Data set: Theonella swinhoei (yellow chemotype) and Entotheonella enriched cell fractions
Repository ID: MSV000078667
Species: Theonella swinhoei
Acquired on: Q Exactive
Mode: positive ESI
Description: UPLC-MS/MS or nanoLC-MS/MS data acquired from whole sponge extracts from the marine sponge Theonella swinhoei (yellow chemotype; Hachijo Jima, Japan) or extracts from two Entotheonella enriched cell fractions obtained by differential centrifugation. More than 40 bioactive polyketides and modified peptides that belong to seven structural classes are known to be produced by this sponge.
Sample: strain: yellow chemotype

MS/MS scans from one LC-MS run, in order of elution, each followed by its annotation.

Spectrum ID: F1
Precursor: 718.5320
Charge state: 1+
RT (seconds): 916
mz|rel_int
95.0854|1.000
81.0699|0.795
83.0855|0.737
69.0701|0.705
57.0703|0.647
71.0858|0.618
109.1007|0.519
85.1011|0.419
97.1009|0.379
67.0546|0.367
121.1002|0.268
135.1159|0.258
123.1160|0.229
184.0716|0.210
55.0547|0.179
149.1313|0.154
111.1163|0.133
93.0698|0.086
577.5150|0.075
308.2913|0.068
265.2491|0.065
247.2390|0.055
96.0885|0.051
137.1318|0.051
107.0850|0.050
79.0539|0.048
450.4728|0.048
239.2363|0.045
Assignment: Composition C39H77NO8P+; not identified further. Class: Glycerophospholipids. Estimated probability 0.99.
Annotated peaks: 577.5150 = C37H69O4+ (loss of C2H8NO4P) | 239.2363 = C16H31O+ | 184.0716 = C5H15NO4P+ | 149.1313 = C11H17+ | 137.1318 = C10H17+ | 135.1159 = C10H15+ | 123.1160 = C9H15+ | 121.1002 = C9H13+ | 111.1163 = C8H15+ | 109.1007 = C8H13+ | 107.0850 = C8H11+ | 97.1009 = C7H13+ | 95.0854 = C7H11+ | 93.0698 = C7H9+ | 85.1011 = C6H13+ | 83.0855 = C6H11+ | 81.0699 = C6H9+ | 79.0539 = C6H7+ | 71.0858 = C5H11+ | 69.0701 = C5H9+ | 67.0546 = C5H7+ | 57.0703 = C4H9+ | 55.0547 = C4H7+

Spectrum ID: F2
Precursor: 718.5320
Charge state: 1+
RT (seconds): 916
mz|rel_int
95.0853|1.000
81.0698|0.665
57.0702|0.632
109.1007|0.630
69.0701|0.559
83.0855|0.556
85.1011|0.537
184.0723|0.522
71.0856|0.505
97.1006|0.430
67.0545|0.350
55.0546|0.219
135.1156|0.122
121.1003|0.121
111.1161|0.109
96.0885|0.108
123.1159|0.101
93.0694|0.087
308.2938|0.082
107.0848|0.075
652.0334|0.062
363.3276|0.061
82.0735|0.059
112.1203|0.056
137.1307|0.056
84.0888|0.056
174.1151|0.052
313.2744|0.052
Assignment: Level 3: PC 31:1 | C39H76NO8P | [M+H]+.
Annotated peaks: 308.2938 = C20H38NO+ | 184.0723 = C5H15NO4P+ | 135.1156 = C10H15+ | 123.1159 = C9H15+ | 121.1003 = C9H13+ | 111.1161 = C8H15+ | 109.1007 = C8H13+ | 107.0848 = C8H11+ | 97.1006 = C7H13+ | 95.0853 = C7H11+ | 93.0694 = C7H9+ | 85.1011 = C6H13+ | 83.0855 = C6H11+ | 81.0698 = C6H9+ | 71.0856 = C5H11+ | 69.0701 = C5H9+ | 67.0545 = C5H7+ | 57.0702 = C4H9+ | 55.0546 = C4H7+

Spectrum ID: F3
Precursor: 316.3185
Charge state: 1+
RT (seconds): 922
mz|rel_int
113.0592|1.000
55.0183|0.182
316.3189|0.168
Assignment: Formula only (level 4): ion C19H42NO2+; adduct uncertain.
Annotated peaks: 316.3189 = C19H42NO2+ precursor | 55.0183 = C3H3O+

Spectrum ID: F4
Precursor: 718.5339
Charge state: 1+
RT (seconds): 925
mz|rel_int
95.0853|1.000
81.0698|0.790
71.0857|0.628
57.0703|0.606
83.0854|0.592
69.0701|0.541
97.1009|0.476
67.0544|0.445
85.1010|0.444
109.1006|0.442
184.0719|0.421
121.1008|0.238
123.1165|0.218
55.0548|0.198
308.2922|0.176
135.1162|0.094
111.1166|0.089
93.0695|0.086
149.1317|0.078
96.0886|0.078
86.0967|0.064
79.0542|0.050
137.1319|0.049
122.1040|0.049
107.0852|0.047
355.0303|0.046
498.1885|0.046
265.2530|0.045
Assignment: Lipid PE 34:1 (C39H76NO8P, [M+H]+); chains and positions are not fixed. Estimated probability 0.96.
Annotated peaks: 308.2922 = C20H38NO+ | 184.0719 = C5H15NO4P+ | 149.1317 = C11H17+ | 137.1319 = C10H17+ | 135.1162 = C10H15+ | 123.1165 = C9H15+ | 121.1008 = C9H13+ | 111.1166 = C8H15+ | 109.1006 = C8H13+ | 107.0852 = C8H11+ | 97.1009 = C7H13+ | 95.0853 = C7H11+ | 93.0695 = C7H9+ | 86.0967 = C5H12N+ | 85.1010 = C6H13+ | 83.0854 = C6H11+ | 81.0698 = C6H9+ | 79.0542 = C6H7+ | 71.0857 = C5H11+ | 69.0701 = C5H9+ | 67.0544 = C5H7+ | 57.0703 = C4H9+ | 55.0548 = C4H7+

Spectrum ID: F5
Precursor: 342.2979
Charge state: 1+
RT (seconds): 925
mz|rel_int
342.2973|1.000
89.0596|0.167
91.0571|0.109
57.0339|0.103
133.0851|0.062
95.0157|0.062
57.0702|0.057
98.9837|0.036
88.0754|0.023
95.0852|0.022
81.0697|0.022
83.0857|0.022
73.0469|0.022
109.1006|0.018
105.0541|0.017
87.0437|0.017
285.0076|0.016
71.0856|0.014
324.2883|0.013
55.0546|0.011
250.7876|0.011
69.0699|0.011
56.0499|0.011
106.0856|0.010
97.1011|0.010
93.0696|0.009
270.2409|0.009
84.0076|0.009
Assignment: Composition C20H40NO3+; not identified further. Estimated probability 0.95.
Annotated peaks: 342.2973 = C20H40NO3+ precursor | 324.2883 = C20H38NO2+ (loss of H2O) | 270.2409 = C16H32NO2+ (loss of C4H8O) | 109.1006 = C8H13+ | 106.0856 = C4H12NO2+ | 105.0541 = C4H9O3+ | 97.1011 = C7H13+ | 95.0852 = C7H11+ | 93.0696 = C7H9+ | 88.0754 = C4H10NO+ | 87.0437 = C4H7O2+ | 84.0076 = C3H2NO2+ | 83.0857 = C6H11+ | 81.0697 = C6H9+ | 71.0856 = C5H11+ | 69.0699 = C5H9+ | 57.0702 = C4H9+ | 57.0339 = C3H5O+ | 56.0499 = C3H6N+ | 55.0546 = C4H7+
